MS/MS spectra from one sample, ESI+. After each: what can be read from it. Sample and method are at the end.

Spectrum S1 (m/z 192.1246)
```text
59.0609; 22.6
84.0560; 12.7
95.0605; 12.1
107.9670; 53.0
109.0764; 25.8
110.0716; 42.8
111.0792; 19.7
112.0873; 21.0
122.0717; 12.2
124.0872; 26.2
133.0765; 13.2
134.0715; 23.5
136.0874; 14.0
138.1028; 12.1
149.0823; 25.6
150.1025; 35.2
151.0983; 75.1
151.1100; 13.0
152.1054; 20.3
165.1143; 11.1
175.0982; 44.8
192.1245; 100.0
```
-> Ion formula C9H14N5+; adduct and structure open. Confidence 0.98. RT 9.2 min.
Fragment ions: 59.0609 = C2H7N2+; 84.0560 = C3H6N3+; 95.0605 = C5H7N2+ (loss of C4H7N3); 109.0764 = C6H9N2+ (loss of C3H5N3); 110.0716 = C5H8N3+ (loss of C4H6N2); 112.0873 = C5H10N3+ (loss of C4H4N2); 122.0717 = C6H8N3+ (loss of C3H6N2); 124.0872 = C6H10N3+ (loss of C3H4N2); 133.0765 = C8H9N2+ (loss of CH5N3); 134.0715 = C7H8N3+ (loss of C2H6N2); 136.0874 = C7H10N3+ (loss of C2H4N2); 138.1028 = C7H12N3+ (loss of C2H2N2); 149.0823 = C7H9N4+ (loss of C2H5N); 150.1025 = C8H12N3+ (loss of CH2N2); 151.0983 = C7H11N4+ (loss of C2H3N); 151.1100 = C8H13N3+•; 152.1054 = C7H12N4+•; 165.1143 = C8H13N4+ (loss of HCN); 175.0982 = C9H11N4+ (loss of NH3); 192.1245 = C9H14N5+ (precursor)

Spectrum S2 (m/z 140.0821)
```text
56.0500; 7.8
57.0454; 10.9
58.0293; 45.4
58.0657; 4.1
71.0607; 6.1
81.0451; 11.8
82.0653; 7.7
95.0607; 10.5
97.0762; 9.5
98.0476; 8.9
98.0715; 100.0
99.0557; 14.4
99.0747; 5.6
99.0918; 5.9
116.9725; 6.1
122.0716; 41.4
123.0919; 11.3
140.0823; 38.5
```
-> Ion formula C6H10N3O+; adduct and structure open. Confidence 0.99. RT 9.2 min.
Fragment ions: 56.0500 = C3H6N+ (loss of C3H4N2O); 57.0454 = C2H5N2+ (loss of C4H5NO); 58.0293 = C2H4NO+ (loss of C4H6N2); 58.0657 = C3H8N+ (loss of C3H2N2O); 71.0607 = C3H7N2+ (loss of C3H3NO); 81.0451 = C4H5N2+ (loss of C2H5NO); 82.0653 = C5H8N+ (loss of CH2N2O); 95.0607 = C5H7N2+ (loss of CH3NO); 97.0762 = C5H9N2+ (loss of HNCO); 98.0715 = C4H8N3+ (loss of C2H2O); 99.0557 = C4H7N2O+ (loss of C2H3N); 122.0716 = C6H8N3+ (loss of H2O); 140.0823 = C6H10N3O+ (precursor)

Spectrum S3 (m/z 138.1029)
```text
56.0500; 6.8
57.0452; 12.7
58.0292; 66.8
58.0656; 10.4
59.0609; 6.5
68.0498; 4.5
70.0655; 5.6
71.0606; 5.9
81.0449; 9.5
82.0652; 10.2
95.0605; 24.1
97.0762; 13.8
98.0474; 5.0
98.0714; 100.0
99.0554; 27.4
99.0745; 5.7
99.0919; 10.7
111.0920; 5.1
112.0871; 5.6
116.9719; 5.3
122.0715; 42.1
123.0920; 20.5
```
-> Ion formula C7H12N3+; adduct and structure open. Confidence 0.99. RT 9.2 min.
Fragment ions: 56.0500 = C3H6N+ (loss of C4H6N2); 57.0452 = C2H5N2+ (loss of C5H7N); 58.0656 = C3H8N+ (loss of C4H4N2); 59.0609 = C2H7N2+ (loss of C5H5N); 68.0498 = C4H6N+ (loss of C3H6N2); 70.0655 = C4H8N+ (loss of C3H4N2); 71.0606 = C3H7N2+ (loss of C4H5N); 81.0449 = C4H5N2+ (loss of C3H7N); 82.0652 = C5H8N+ (loss of C2H4N2); 95.0605 = C5H7N2+ (loss of C2H5N); 97.0762 = C5H9N2+ (loss of C2H3N); 98.0714 = C4H8N3+ (loss of C3H4); 99.0919 = C5H11N2+ (loss of C2HN); 111.0920 = C6H11N2+ (loss of HCN); 112.0871 = C5H10N3+ (loss of C2H2); 122.0715 = C6H8N3+ (loss of CH4)

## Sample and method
Organism: Homo sapiens
Mass spectrometer: Q Exactive
This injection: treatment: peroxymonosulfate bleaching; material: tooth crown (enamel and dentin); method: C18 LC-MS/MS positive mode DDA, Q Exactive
Dataset: phase 3 300 human teeth samples
